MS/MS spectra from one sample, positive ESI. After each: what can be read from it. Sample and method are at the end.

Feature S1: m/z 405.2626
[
81.0700:8% "C6H9+"
105.0703:9% "C8H9+"
109.1013:9% "C8H13+"
121.1009:7% "C9H13+"
131.0857:11% "C10H11+"
135.1167:7% "C10H15+"
145.1014:11% "C11H13+"
159.1167:8% "C12H15+"
173.0960:12% "C12H13O+"
405.2639:100% "C24H37O5+ (precursor)"
]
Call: Likely formula C24H36O5 ([M+H]+, ion C24H37O5+). Class: Steroids and steroid derivatives. (p = 0.71). Observed at 315 s.
Ranked candidates for C24H36O5 [M+H]+: 2beta,3beta-Dihydroxy-6-oxo-5alpha-chol-7-en-24-oic acid, CC(CCC(=O)O)C1CCC2C3=CC(=O)C4CC(O)C(O)CC4(C)C3CCC21C, p=15%; 6,7-diketolithocholic acid, CC(CCC(=O)O)C1CCC2C3C(=O)C(=O)C4CC(O)CCC4(C)C3CCC12C, p=9%; CC(CCC(=O)O)C1CCC2C1(C)CCC1C23C=CC2(CC(O)CCC12C)OO3, p=6%; other, p=70%

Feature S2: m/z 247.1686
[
81.0698:19% "C6H9+"
95.0853:17% "C7H11+"
105.0698:29% "C8H9+"
119.0855:31% "C9H11+"
133.1008:24% "C10H13+"
145.1009:17% "C11H13+"
147.1169:30% "C11H15+"
187.1479:46% "C14H19+ loss of C2H4O2"
211.1480:32% "C16H19+ loss of 2 H2O"
247.1688:100% "C16H23O2+ (precursor)"
]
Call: Ion formula C16H23O2+; adduct and structure open. (p = 1.00). Observed at 309 s.

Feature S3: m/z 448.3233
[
75.0264:100% "C3H7S+"
81.0699:10% "C6H9+"
92.0527:25% "C3H10NS+"
161.1321:12% "C12H17+"
174.0942:9% "C8H16NOS+"
175.1476:8% "C13H19+"
321.2574:10% "C24H33+"
339.2670:13% "C24H35O+"
430.3129:41% "C27H44NOS+ loss of H2O"
448.3239:17% "C27H46NO2S+ (precursor)"
]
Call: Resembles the [M+H-H2O]+ spectrum of Met-HDCA (CSCCC(NC(=O)CCC(C)C1CCC2C3CC(O)C4CC(O)CCC4(C)C3CCC12C)C(=O)O, m/z 506.3299); the precursor differs by -C2H2O2. Ion formula C27H46NO2S+. The link is tentative. Observed at 317 s.

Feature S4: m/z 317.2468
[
81.0700:27% "C6H9+"
93.0698:34% "C7H9+"
95.0854:35% "C7H11+"
107.0854:34% "C8H11+"
109.1010:27% "C8H13+"
121.1009:35% "C9H13+"
135.1165:21% "C10H15+"
149.1323:100% "C11H17+"
257.2258:26% "C19H29+ loss of C2H4O2"
317.2468:74% "C21H33O2+ (precursor)"
]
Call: Ion formula C21H33O2+; adduct and structure open. (p = 1.00). Observed at 318 s.

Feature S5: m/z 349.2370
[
81.0702:4% "C6H9+"
93.0696:4% "C7H9+"
107.0855:6% "C8H11+"
109.1011:5% "C8H13+"
121.1011:11% "C9H13+"
145.1018:3% "C11H13+"
271.2052:5% "C19H27O+ loss of C2H6O3"
331.2258:72% "C21H31O3+ loss of H2O"
332.2301:10%
349.2372:100% "C21H33O4+ (precursor)"
]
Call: Likely formula C21H32O4 ([M+H]+, ion C21H33O4+). (p = 0.96). Observed at 311 s.
Ranked candidates for C21H32O4 [M+H]+: Alfadolone, CC12CC(=O)C3C(CCC4CC(O)CCC43C)C1CCC2C(=O)CO, p=40%; CC(=O)C1(O)CCC2C3CCC4CC(O)CCC4(C)C3C(=O)CC21C, p=6%; other, p=54%

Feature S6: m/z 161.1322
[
67.0545:6% "C5H7+ loss of C7H10"
79.0544:5% "C6H7+ loss of C6H10"
81.0700:15% "C6H9+ loss of C6H8"
91.0542:18% "C7H7+ loss of C5H10"
93.0696:11% "C7H9+ loss of C5H8"
95.0855:6% "C7H11+ loss of C5H6"
105.0698:54% "C8H9+ loss of C4H8"
119.0854:53% "C9H11+ loss of C3H6"
133.1011:32% "C10H13+ loss of C2H4"
161.1323:100% "C12H17+ (precursor)"
]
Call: Ion formula C12H17+; adduct and structure open. (p = 0.99). Observed at 310 s.

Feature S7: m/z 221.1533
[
105.0700:15% "C8H9+"
107.0854:38% "C8H11+"
119.0854:21% "C9H11+"
156.9693:30%
159.1166:17% "C12H15+ loss of C2H6O2"
161.1323:100% "C12H17+ loss of C2H4O2"
175.1480:18% "C13H19+ loss of CH2O2"
185.1324:18% "C14H17+ loss of 2 H2O"
203.1425:38% "C14H19O+ loss of H2O"
221.1528:72% "C14H21O2+ (precursor)"
]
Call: Likely formula C14H20O2 ([M+H]+, ion C14H21O2+). (p = 0.86). Observed at 313 s.

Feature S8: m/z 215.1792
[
95.0855:6% "C7H11+"
105.0697:8% "C8H9+"
107.0852:6% "C8H11+"
119.0854:8% "C9H11+ loss of C7H12"
121.1011:8% "C9H13+ loss of C7H10"
133.1011:12% "C10H13+ loss of C6H10"
145.1009:10% "C11H13+ loss of C5H10"
159.1167:14% "C12H15+ loss of C4H8"
173.1321:8% "C13H17+ loss of C3H6"
215.1793:100% "C16H23+ (precursor)"
]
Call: Ion formula C16H23+; adduct and structure open. (p = 1.00). Observed at 309 s.

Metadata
Organism or sample type: Rattus
MS platform: Q Exactive
Preparation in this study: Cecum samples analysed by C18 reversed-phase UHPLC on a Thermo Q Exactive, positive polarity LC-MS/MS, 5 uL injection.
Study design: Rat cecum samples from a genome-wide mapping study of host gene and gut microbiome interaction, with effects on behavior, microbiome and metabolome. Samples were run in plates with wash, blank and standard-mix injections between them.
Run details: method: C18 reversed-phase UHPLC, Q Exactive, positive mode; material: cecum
Title: SEED - Rat Cecum
Keywords: SEED, CMI, rat, cecum
Repository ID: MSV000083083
